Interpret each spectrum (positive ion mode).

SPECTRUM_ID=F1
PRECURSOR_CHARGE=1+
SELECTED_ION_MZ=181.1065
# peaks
- 57.034 (77) [C3H5O+]
- 59.049 (57) [C3H7O+]
- 71.049 (81) [C4H7O+]
- 75.044 (64) [C3H7O2+]
- 87.044 (14) [C4H7O2+ (loss of C3H10O3)]
- 89.060 (100) [C4H9O2+ (loss of C3H8O3)]
- 93.054 (9) [C3H9O3+ (loss of C4H8O2)]
- 107.070 (11) [C4H11O3+ (loss of C3H6O2)]
- 112.028 (10)
- 121.101 (14)
- 131.001 (8)
- 131.070 (13) [C6H11O3+ (loss of CH6O2)]
- 135.080 (10)
- 140.041 (38)
- 149.013 (9)
- 149.047 (19)
- 163.076 (7)
- 163.112 (12)
END
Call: Ion C7H17O5+, likely [M+H]+ of C7H16O5; structure open. Retention 0.7 min.
Chance of each structure for C7H16O5 [M+H]+: 0.11 3-(2-hydroxy-3-methoxypropoxy)propane-1,2-diol, COCC(O)COCC(O)CO | 0.08 3-[(2S)-3-hydroxy-2-methoxypropoxy]propane-1,2-diol, COC(CO)COCC(O)CO | 0.03 COCC(CO)OC(CO)CO (in silico) | 0.78 something else

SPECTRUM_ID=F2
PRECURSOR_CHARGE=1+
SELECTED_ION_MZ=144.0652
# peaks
- 55.055 (9) [C4H7+ (loss of C2H3NO3)]
- 69.034 (14) [C4H5O+ (loss of C2H5NO2)]
- 70.065 (10) [C4H8N+ (loss of C2H2O3)]
- 71.049 (6) [C4H7O+ (loss of C2H3NO2)]
- 72.044 (6) [C3H6NO+ (loss of C3H4O2)]
- 81.033 (7) [C5H5O+ (loss of CH5NO2)]
- 81.070 (5)
- 83.049 (9) [C5H7O+ (loss of CH3NO2)]
- 84.015 (8)
- 84.044 (6) [C4H6NO+ (loss of C2H4O2)]
- 93.020 (6) [C5H3NO+•]
- 96.044 (7) [C5H6NO+ (loss of CH4O2)]
- 98.060 (54) [C5H8NO+ (loss of CH2O2)]
- 99.044 (21) [C5H7O2+ (loss of CH3NO)]
- 112.028 (16)
- 121.966 (16)
- 126.055 (15) [C6H8NO2+ (loss of H2O)]
- 144.065 (100) [precursor]
END
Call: Composition C6H10NO3+; not identified further. Possibly formed in the source. Retention 0.8 min.

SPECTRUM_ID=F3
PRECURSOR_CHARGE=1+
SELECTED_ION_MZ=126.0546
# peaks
- 55.055 (8) [C4H7+ (loss of C2HNO2)]
- 56.050 (6) [C3H6N+ (loss of C3H2O2)]
- 57.034 (13) [C3H5O+ (loss of C3H3NO)]
- 70.065 (6) [C4H8N+ (loss of C2O2)]
- 75.044 (5)
- 77.025 (11) [C5H3N+•]
- 79.054 (7)
- 80.049 (9) [C5H6N+ (loss of CH2O2)]
- 81.034 (7) [C5H5O+ (loss of CH3NO)]
- 81.070 (12)
- 83.025 (8)
- 84.044 (100) [C4H6NO+ (loss of C2H2O)]
- 96.044 (11) [C5H6NO+ (loss of CH2O)]
- 97.065 (6)
- 98.060 (15) [C5H8NO+ (loss of CO)]
- 108.044 (9) [C6H6NO+ (loss of H2O)]
- 109.029 (11) [C6H5O2+ (loss of NH3)]
- 126.055 (41) [precursor]
END
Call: Composition C6H8NO2+; not identified further. Possibly formed in the source. Retention 0.8 min.

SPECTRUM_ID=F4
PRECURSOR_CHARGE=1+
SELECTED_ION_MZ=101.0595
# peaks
- 53.039 (3)
- 55.018 (4)
- 55.055 (100) [C4H7+ (loss of CH2O2)]
- 56.050 (30)
- 57.034 (16) [C3H5O+ (loss of C2H4O)]
- 58.065 (5)
- 59.049 (31) [C3H7O+ (loss of C2H2O)]
- 59.061 (8)
- 60.045 (10)
- 72.044 (4)
- 72.081 (5)
- 73.076 (6)
- 82.065 (3)
- 83.013 (4)
- 83.049 (21) [C5H7O+ (loss of H2O)]
- 83.085 (8)
- 85.028 (3)
- 101.060 (38) [precursor]
END
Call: Ion C5H9O2+, likely [M+H]+ of C5H8O2; structure open. Retention 0.8 min.
Chance of each structure for C5H8O2 [M+H]+: 0.48 5-valerolactone, O=C1CCCCO1 | 0.05 4-pentenoic acid, C=CCCC(=O)O | 0.05 Gamma-Valerolactone, CC1CCC(=O)O1 | 0.03 Glutaraldehyde, O=CCCCC=O | 0.39 something else

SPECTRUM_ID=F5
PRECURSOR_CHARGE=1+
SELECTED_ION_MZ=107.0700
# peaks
- 53.039 (2)
- 56.965 (17)
- 57.034 (100) [C3H5O+ (loss of CH6O2)]
- 59.049 (59) [C3H7O+ (loss of CH4O2)]
- 60.045 (23)
- 70.065 (9)
- 71.049 (18) [C4H7O+ (loss of 2 H2O)]
- 75.010 (10)
- 75.044 (10) [C3H7O2+ (loss of CH4O)]
- 76.026 (5)
- 79.054 (20)
- 84.015 (34)
- 88.076 (16)
- 89.060 (4) [C4H9O2+ (loss of H2O)]
- 91.054 (13)
- 93.020 (11)
- 95.049 (4)
- 105.070 (6)
END
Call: Ion C4H11O3+, likely [M+H]+ of C4H10O3; structure open. Retention 0.9 min.
Chance of each structure for C4H10O3 [M+H]+: 0.44 1-Deoxy-threitol, CC(O)C(O)CO | 0.07 1,2,4-Butanetriol, OCCC(O)CO | 0.03 2-(hydroxymethyl)propane-1,3-diol, OCC(CO)CO | 0.46 something else

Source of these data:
Organism: Felis margarita
MS platform: Q Exactive
Sample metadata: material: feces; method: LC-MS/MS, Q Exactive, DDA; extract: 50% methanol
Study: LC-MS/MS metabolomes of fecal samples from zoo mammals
